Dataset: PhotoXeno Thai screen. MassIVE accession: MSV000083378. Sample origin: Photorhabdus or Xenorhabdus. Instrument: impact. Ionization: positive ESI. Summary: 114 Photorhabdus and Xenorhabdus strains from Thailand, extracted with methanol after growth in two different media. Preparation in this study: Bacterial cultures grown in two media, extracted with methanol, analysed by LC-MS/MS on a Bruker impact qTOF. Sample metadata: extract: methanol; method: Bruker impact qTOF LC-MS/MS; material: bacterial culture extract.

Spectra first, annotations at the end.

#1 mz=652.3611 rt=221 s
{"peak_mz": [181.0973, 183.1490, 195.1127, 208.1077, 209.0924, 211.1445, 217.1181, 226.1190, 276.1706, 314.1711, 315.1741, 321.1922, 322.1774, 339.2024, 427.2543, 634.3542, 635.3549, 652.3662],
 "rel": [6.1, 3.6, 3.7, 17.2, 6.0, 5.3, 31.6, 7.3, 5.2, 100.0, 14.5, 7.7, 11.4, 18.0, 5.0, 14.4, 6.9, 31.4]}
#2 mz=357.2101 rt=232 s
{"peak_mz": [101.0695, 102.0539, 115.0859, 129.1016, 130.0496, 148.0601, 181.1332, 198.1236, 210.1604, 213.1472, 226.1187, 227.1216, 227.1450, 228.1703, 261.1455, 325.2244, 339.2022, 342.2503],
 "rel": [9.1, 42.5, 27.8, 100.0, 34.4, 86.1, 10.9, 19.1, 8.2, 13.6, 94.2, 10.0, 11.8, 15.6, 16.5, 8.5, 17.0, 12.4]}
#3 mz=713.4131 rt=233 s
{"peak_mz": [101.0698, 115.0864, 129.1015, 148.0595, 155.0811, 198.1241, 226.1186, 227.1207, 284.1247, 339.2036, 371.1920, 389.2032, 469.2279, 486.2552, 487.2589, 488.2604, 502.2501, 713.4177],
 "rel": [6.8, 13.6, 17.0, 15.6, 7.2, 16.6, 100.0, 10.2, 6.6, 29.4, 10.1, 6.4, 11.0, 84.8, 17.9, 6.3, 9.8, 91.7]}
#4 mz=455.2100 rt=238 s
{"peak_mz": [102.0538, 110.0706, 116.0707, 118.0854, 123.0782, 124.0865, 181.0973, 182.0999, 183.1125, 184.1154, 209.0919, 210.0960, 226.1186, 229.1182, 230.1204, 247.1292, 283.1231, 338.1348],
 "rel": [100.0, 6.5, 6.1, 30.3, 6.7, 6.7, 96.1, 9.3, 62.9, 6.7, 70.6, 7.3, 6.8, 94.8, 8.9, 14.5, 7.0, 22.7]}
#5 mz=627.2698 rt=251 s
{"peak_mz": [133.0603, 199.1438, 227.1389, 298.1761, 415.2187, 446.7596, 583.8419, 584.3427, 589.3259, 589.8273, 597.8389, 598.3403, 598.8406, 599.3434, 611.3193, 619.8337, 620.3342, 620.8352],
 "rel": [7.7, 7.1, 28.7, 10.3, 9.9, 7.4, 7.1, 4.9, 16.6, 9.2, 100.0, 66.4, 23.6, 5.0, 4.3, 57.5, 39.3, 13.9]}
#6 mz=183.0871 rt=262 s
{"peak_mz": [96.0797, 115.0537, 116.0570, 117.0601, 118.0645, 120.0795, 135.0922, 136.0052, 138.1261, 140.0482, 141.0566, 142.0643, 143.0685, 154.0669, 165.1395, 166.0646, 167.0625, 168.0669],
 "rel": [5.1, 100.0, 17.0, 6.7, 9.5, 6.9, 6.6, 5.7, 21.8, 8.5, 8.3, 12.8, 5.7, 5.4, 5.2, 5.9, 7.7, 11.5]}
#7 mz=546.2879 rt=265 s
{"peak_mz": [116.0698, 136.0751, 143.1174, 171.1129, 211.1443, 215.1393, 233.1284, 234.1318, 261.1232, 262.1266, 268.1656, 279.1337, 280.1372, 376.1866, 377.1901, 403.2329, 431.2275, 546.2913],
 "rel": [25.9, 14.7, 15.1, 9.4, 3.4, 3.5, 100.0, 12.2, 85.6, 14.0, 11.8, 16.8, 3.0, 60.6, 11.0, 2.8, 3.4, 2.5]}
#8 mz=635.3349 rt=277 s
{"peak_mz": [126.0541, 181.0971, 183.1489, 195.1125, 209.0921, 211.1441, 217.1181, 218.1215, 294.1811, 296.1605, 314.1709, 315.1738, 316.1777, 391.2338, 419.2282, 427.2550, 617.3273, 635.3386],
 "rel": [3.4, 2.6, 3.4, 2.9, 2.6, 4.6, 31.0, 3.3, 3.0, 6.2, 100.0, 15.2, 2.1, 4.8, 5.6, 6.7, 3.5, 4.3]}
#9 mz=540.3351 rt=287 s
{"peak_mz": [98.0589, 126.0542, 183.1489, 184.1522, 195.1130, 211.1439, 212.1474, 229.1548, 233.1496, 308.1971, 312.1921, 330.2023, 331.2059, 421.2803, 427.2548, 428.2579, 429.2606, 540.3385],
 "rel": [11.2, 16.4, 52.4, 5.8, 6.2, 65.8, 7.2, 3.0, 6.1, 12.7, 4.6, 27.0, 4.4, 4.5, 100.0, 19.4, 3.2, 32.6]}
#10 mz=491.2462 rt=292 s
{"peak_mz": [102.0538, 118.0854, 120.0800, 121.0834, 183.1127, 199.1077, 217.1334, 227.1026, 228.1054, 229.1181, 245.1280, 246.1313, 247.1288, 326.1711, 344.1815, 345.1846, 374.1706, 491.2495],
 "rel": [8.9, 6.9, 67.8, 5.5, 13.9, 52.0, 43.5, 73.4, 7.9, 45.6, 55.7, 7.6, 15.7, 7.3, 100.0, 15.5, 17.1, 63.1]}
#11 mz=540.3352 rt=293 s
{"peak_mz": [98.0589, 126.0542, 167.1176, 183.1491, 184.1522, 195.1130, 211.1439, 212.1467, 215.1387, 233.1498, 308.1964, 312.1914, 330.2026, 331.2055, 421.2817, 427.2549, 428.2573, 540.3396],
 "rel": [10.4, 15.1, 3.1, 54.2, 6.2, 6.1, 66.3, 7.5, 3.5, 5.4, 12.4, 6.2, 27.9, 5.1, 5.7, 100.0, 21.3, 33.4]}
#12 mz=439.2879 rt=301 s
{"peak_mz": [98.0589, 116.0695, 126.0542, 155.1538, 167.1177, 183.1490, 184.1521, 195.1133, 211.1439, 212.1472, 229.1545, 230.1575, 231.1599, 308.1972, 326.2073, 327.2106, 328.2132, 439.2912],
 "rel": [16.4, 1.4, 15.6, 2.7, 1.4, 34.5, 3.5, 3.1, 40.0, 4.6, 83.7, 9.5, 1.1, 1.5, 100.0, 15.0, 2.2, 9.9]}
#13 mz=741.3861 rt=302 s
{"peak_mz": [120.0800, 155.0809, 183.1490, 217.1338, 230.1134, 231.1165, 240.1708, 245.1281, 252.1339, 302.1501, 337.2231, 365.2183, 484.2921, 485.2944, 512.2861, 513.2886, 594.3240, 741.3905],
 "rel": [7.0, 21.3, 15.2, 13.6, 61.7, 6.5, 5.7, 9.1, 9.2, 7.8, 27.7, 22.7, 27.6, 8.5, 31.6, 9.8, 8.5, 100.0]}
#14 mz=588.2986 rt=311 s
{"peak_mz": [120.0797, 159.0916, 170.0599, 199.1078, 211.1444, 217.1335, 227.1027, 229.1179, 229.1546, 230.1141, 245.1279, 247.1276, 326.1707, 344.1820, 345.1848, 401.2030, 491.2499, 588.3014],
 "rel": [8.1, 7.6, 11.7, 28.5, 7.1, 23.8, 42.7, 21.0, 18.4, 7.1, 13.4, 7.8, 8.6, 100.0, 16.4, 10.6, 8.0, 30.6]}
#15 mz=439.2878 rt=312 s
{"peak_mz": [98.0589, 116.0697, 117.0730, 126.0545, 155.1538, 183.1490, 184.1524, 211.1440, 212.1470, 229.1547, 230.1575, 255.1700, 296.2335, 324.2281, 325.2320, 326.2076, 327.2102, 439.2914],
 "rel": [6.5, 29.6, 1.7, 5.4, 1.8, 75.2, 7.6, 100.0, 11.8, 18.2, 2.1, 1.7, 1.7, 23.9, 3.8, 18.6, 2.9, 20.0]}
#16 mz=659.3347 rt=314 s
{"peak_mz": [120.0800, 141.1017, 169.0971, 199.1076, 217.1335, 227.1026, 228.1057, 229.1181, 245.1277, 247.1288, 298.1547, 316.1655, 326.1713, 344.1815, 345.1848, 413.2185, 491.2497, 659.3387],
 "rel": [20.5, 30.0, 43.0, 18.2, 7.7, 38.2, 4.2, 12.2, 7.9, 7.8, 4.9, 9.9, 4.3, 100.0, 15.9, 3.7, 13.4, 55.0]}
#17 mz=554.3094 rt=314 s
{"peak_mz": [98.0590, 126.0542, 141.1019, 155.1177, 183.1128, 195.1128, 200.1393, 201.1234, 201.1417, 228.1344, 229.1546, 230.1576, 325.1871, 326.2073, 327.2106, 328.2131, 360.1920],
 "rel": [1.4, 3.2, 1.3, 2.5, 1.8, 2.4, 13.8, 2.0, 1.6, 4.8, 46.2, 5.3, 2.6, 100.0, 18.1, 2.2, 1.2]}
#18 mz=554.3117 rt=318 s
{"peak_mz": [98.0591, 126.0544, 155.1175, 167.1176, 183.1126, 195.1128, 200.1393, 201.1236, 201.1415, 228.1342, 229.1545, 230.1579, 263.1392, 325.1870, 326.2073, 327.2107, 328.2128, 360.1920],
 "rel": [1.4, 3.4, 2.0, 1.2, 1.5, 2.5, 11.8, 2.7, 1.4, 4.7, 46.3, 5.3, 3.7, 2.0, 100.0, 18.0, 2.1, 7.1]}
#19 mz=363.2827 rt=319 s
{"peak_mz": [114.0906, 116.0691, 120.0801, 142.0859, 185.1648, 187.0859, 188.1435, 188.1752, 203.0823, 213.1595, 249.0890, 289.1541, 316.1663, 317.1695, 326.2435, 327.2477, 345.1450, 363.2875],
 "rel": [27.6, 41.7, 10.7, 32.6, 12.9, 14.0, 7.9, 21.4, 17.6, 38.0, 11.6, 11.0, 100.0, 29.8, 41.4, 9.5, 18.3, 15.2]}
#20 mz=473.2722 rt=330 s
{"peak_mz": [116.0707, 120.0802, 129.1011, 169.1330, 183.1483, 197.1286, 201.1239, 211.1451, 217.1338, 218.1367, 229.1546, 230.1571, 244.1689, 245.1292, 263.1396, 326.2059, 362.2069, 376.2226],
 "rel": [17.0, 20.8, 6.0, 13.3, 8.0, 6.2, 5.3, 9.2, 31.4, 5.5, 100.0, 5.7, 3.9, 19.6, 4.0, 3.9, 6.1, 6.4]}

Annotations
1 (652.3611): C30H50N7O9+; most likely C30H49N7O9 as [M+H]+. No structure assigned. Likely class: Polypeptides.
Peaks:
  181.0973 C9H13N2O2+
  208.1077 C10H14N3O2+
  634.3542 C30H48N7O8+ (loss of H2O)
  652.3662 C30H50N7O9+ precursor
Candidates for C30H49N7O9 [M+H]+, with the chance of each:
  CC(C)CC(NC(=O)C1CCCN1C(=O)C(N)CCC(N)=O)C(=O)N1CCCC1C(=O)N1CCCC1C(=O)NC(C(=O)O)C(C)O (in silico) 0.16
  not listed 0.84
2 (357.2101): C16H29N4O5+; most likely C16H28N4O5 as [M+H]+. No structure assigned.
Peaks:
  101.0695 C4H9N2O+
  102.0539 C4H8NO2+
  115.0859 C5H11N2O+
  129.1016 C6H13N2O+
  130.0496 C5H8NO3+
  148.0601 C5H10NO4+
  181.1332 C10H17N2O+ (loss of C6H12N2O4)
  198.1236 C9H16N3O2+ (loss of C7H13NO3)
  213.1472 C12H21O3+ (loss of C4H8N4O2)
  228.1703 C11H22N3O2+ (loss of C5H7NO3)
  339.2022 C16H27N4O4+ (loss of H2O)
Candidates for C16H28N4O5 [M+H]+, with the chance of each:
  Pro-Gln-Ile, CCC(C)C(NC(=O)C(CCC(N)=O)NC(=O)C1CCCN1)C(=O)O 0.17
  not listed 0.83
3 (713.4131): C32H57N8O10+; most likely C32H56N8O10 as [M+H]+. No structure assigned. Likely class: Carboxylic acids and derivatives.
Peaks:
  101.0698 C4H9N2O+
  115.0864 C5H11N2O+
  129.1015 C6H13N2O+
  155.0811 C7H11N2O2+
  226.1186 C10H16N3O3+
  486.2552 C21H36N5O8+
  502.2501 C21H36N5O9+
  713.4177 C32H57N8O10+ precursor
Candidates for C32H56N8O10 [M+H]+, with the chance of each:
  CC(C)CC(NC(=O)C(CCC(N)=O)NC(=O)C1CCCN1C(=O)C(NC(=O)C(N)CCCCN)C(C)C)C(=O)NC(CCC(=O)O)C(=O)O (in silico) 0.08
  CCC(C)C(NC(=O)C(CCC(N)=O)NC(=O)C1CCCN1C(=O)C(NC(=O)C(N)CCCCN)C(C)C)C(=O)NC(CCC(=O)O)C(=O)O (in silico) 0.03
  not listed 0.89
4 (455.2100): Composition C20H31N4O8+; not identified further.
Peaks:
  102.0538 C4H8NO2+
  110.0706 C5H8N3+
  116.0707 C5H10NO2+
  118.0854 C5H12NO2+
  124.0865 C6H10N3+
  181.0973 C9H13N2O2+
  183.1125 C9H15N2O2+
  209.0919 C10H13N2O3+
  283.1231 C8H19N4O7+ (loss of C12H12O)
  338.1348 C15H20N3O6+ (loss of C5H11NO2)
5 (627.2698): Unknown.
6 (183.0871): Unknown.
7 (546.2879): C27H40N5O7+; most likely C27H39N5O7 as [M+H]+. No structure assigned. Likely class: Polypeptides.
Peaks:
  116.0698 C5H10NO2+
  136.0751 C8H10NO+
  143.1174 C7H15N2O+
  171.1129 C8H15N2O2+
  546.2913 C27H40N5O7+ precursor
Candidates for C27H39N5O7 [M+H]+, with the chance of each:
  CC(N)C(=O)NC(C(=O)N1CCCC1C(=O)NC(Cc1ccc(O)cc1)C(=O)N1CCCC1C(=O)O)C(C)C 0.09
  CCC(C)C(NC(=O)CN)C(=O)N1CCCC1C(=O)NC(Cc1ccc(O)cc1)C(=O)N1CCCC1C(=O)O (in silico) 0.03
  not listed 0.88
8 (635.3349): C30H47N6O9+; most likely C30H46N6O9 as [M+H]+. No structure assigned. Likely class: Polypeptides.
Peaks:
  211.1441 C11H19N2O2+
  635.3386 C30H47N6O9+ precursor
Candidates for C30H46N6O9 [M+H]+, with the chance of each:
  CC(C)CC(NC(=O)C1CCCN1C(=O)C1CCC(=O)N1)C(=O)N1CCCC1C(=O)N1CCCC1C(=O)NC(C(=O)O)C(C)O (in silico) 0.13
  CCC(C)C(NC(=O)C1CCCN1C(=O)C1CCC(=O)N1)C(=O)N1CCCC1C(=O)N1CCCC1C(=O)NC(C(=O)O)C(C)O (in silico) 0.03
  not listed 0.84
9 (540.3351): C26H46N5O7+; most likely C26H45N5O7 as [M+H]+. No structure assigned. Likely class: Polypeptides.
Peaks:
  98.0589 C5H8NO+
  126.0542 C6H8NO2+
  183.1489 C10H19N2O+
  195.1130 C10H15N2O2+
  211.1439 C11H19N2O2+
  308.1971 C16H26N3O3+
  312.1921 C15H26N3O4+
  421.2803 C22H37N4O4+ (loss of C4H9NO3)
  540.3385 C26H46N5O7+ precursor
Candidates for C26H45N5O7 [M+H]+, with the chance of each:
  CCC(C)C(N)C(=O)N1CCCC1C(=O)N1CCCC1C(=O)NC(CC(C)C)C(=O)NC(C(=O)O)C(C)O 0.46
  CCC(C)C(N)C(=O)N1CCCC1C(=O)N1CCCC1C(=O)NC(C(=O)NC(C(=O)O)C(C)O)C(C)CC (in silico) 0.04
  CC(C)CC(N)C(=O)N1CCCC1C(=O)N1CCCC1C(=O)NC(CC(C)C)C(=O)NC(C(=O)O)C(C)O (in silico) 0.03
  not listed 0.47
10 (491.2462): C24H35N4O7+; most likely C24H34N4O7 as [M+H]+. No structure assigned. Likely class: Polypeptides.
Peaks:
  102.0538 C4H8NO2+
  118.0854 C5H12NO2+
  183.1127 C9H15N2O2+
  199.1077 C9H15N2O3+
  217.1334 C13H17N2O+
  227.1026 C10H15N2O4+
  229.1181 C10H17N2O4+
  245.1280 C14H17N2O2+
  374.1706 C19H24N3O5+ (loss of C5H11NO2)
  491.2495 C24H35N4O7+ precursor
Candidates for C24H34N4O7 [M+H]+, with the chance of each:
  CC(C)C(NC(=O)C(CCC(=O)O)NC(=O)C1CCCN1C(=O)C(N)Cc1ccccc1)C(=O)O (in silico) 0.23
  not listed 0.77
11 (540.3352): C26H46N5O7+; most likely C26H45N5O7 as [M+H]+. No structure assigned. Likely class: Polypeptides.
Peaks:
  98.0589 C5H8NO+
  126.0542 C6H8NO2+
  183.1491 C10H19N2O+
  195.1130 C10H15N2O2+
  211.1439 C11H19N2O2+
  308.1964 C16H26N3O3+
  312.1914 C15H26N3O4+
  540.3396 C26H46N5O7+ precursor
Candidates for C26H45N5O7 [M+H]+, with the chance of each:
  CCC(C)C(N)C(=O)N1CCCC1C(=O)N1CCCC1C(=O)NC(CC(C)C)C(=O)NC(C(=O)O)C(C)O 0.46
  CCC(C)C(N)C(=O)N1CCCC1C(=O)N1CCCC1C(=O)NC(C(=O)NC(C(=O)O)C(C)O)C(C)CC (in silico) 0.04
  CC(C)CC(N)C(=O)N1CCCC1C(=O)N1CCCC1C(=O)NC(CC(C)C)C(=O)NC(C(=O)O)C(C)O (in silico) 0.03
  not listed 0.47
12 (439.2879): C22H39N4O5+; most likely C22H38N4O5 as [M+H]+. No structure assigned. Likely class: Polypeptides.
Peaks:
  98.0589 C5H8NO+
  126.0542 C6H8NO2+
  183.1490 C10H19N2O+
  211.1439 C11H19N2O2+
  229.1545 C11H21N2O3+
  439.2912 C22H39N4O5+ precursor
Candidates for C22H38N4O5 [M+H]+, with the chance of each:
  CC(C)CC(N)C(=O)N1CCCC1C(=O)N1CCCC1C(=O)NC(CC(C)C)C(=O)O 0.09
  CCC(C)C(N)C(=O)N1CCCC1C(=O)N1CCCC1C(=O)NC(CC(C)C)C(=O)O (in silico) 0.07
  CCC(C)C(NC(=O)C1CCCN1C(=O)C1CCCN1C(=O)C(N)CC(C)C)C(=O)O (in silico) 0.04
  CCC(C)C(N)C(=O)N1CCCC1C(=O)N1CCCC1C(=O)NC(C(=O)O)C(C)CC (in silico) 0.04
  not listed 0.76
13 (741.3861): C36H53N8O9+; most likely C36H52N8O9 as [M+H]+. No structure assigned.
Peaks:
  155.0809 C7H11N2O2+
  183.1490 C10H19N2O+
  217.1338 C13H17N2O+
  741.3905 C36H53N8O9+ precursor
Candidates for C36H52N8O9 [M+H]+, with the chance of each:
  CCC(C)C(NC(=O)C1CCCN1C(=O)CNC(=O)C1CCCN1C(=O)C(N)Cc1ccccc1)C(=O)N1CCCC1C(=O)NC(CC(N)=O)C(=O)O 0.48
  not listed 0.52
14 (588.2986): C29H42N5O8+; most likely C29H41N5O8 as [M+H]+. No structure assigned. Likely class: Polypeptides.
Peaks:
  159.0916 C10H11N2+
  170.0599 C11H8NO+
  199.1078 C9H15N2O3+
  217.1335 C13H17N2O+
  229.1179 C10H17N2O4+
  245.1279 C14H17N2O2+
  247.1276 C10H19N2O5+
  491.2499 C24H35N4O7+ (loss of C5H7NO)
  588.3014 C29H42N5O8+ precursor
Candidates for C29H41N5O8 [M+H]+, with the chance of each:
  CC(C)C(NC(=O)C(CCC(=O)O)NC(=O)C1CCCN1C(=O)C(Cc1ccccc1)NC(=O)C1CCCN1)C(=O)O (in silico) 0.18
  CC(C)C(NC(=O)C(CCC(=O)O)NC(=O)C1CCCN1C(=O)C1CCCN1C(=O)C(N)Cc1ccccc1)C(=O)O (in silico) 0.03
  not listed 0.79
15 (439.2878): C22H39N4O5+; most likely C22H38N4O5 as [M+H]+. No structure assigned. Likely class: Polypeptides.
Peaks:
  98.0589 C5H8NO+
  116.0697 C5H10NO2+
  126.0545 C6H8NO2+
  183.1490 C10H19N2O+
  211.1440 C11H19N2O2+
  324.2281 C17H30N3O3+ (loss of C5H9NO2)
  439.2914 C22H39N4O5+ precursor
Candidates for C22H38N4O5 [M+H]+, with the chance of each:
  CC(C)CC(N)C(=O)N1CCCC1C(=O)NC(CC(C)C)C(=O)N1CCCC1C(=O)O (in silico) 0.07
  CCC(C)C(N)C(=O)N1CCCC1C(=O)NC(CC(C)C)C(=O)N1CCCC1C(=O)O (in silico) 0.04
  CCC(C)C(NC(=O)C1CCCN1C(=O)C(N)CC(C)C)C(=O)N1CCCC1C(=O)O (in silico) 0.03
  not listed 0.86
16 (659.3347): C32H47N6O9+; most likely C32H46N6O9 as [M+H]+. No structure assigned. Likely class: Carboxylic acids and derivatives.
Peaks:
  141.1017 C7H13N2O+
  169.0971 C8H13N2O2+
  199.1076 C9H15N2O3+
  217.1335 C13H17N2O+
  245.1277 C14H17N2O2+
  659.3387 C32H47N6O9+ precursor
Candidates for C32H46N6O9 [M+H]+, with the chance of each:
  CC(N)C(=O)N1CCCC1C(=O)NC(Cc1ccccc1)C(=O)N1CCCC1C(=O)NC(CCC(=O)O)C(=O)NC(C(=O)O)C(C)C (in silico) 0.23
  not listed 0.77
17 (554.3094): C26H44N5O8+; most likely C26H43N5O8 as [M+H]+. No structure assigned. Likely class: Polypeptides.
Peaks:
  200.1393 C9H18N3O2+
Candidates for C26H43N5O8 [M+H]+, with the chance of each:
  CCC(C)C(NC(=O)C1CCCN1C(=O)C1CCCN1C(=O)C(NC(=O)C(N)CC(=O)O)C(C)CC)C(=O)O (in silico) 0.08
  CCC(C)C(NC(=O)C(N)CC(=O)O)C(=O)N1CCCC1C(=O)N1CCCC1C(=O)NC(CC(C)C)C(=O)O (in silico) 0.03
  not listed 0.89
18 (554.3117): C26H44N5O8+; most likely C26H43N5O8 as [M+H]+. No structure assigned. Likely class: Polypeptides.
Peaks:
  200.1393 C9H18N3O2+
  229.1545 C11H21N2O3+
Candidates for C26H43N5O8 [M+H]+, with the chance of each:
  CCC(C)C(NC(=O)C1CCCN1C(=O)C1CCCN1C(=O)C(NC(=O)C(N)CC(=O)O)C(C)CC)C(=O)O (in silico) 0.08
  CCC(C)C(NC(=O)C(N)CC(=O)O)C(=O)N1CCCC1C(=O)N1CCCC1C(=O)NC(CC(C)C)C(=O)O (in silico) 0.03
  not listed 0.89
19 (363.2827): Unassigned.
20 (473.2722): C25H37N4O5+; most likely C25H36N4O5 as [M+H]+. No structure assigned. Likely class: Polypeptides.
Peaks:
  116.0707 C5H10NO2+
  129.1011 C6H13N2O+
  169.1330 C9H17N2O+
  183.1483 C10H19N2O+
  197.1286 C10H17N2O2+
  217.1338 C13H17N2O+
  229.1546 C11H21N2O3+
  376.2226 C20H30N3O4+ (loss of C5H7NO)
Candidates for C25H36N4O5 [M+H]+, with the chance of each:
  CCC(C)C(NC(=O)C1CCCN1C(=O)C(Cc1ccccc1)NC(=O)C1CCCN1)C(=O)O (in silico) 0.11
  CC(C)CC(NC(=O)C1CCCN1C(=O)C(Cc1ccccc1)NC(=O)C1CCCN1)C(=O)O (in silico) 0.06
  not listed 0.83
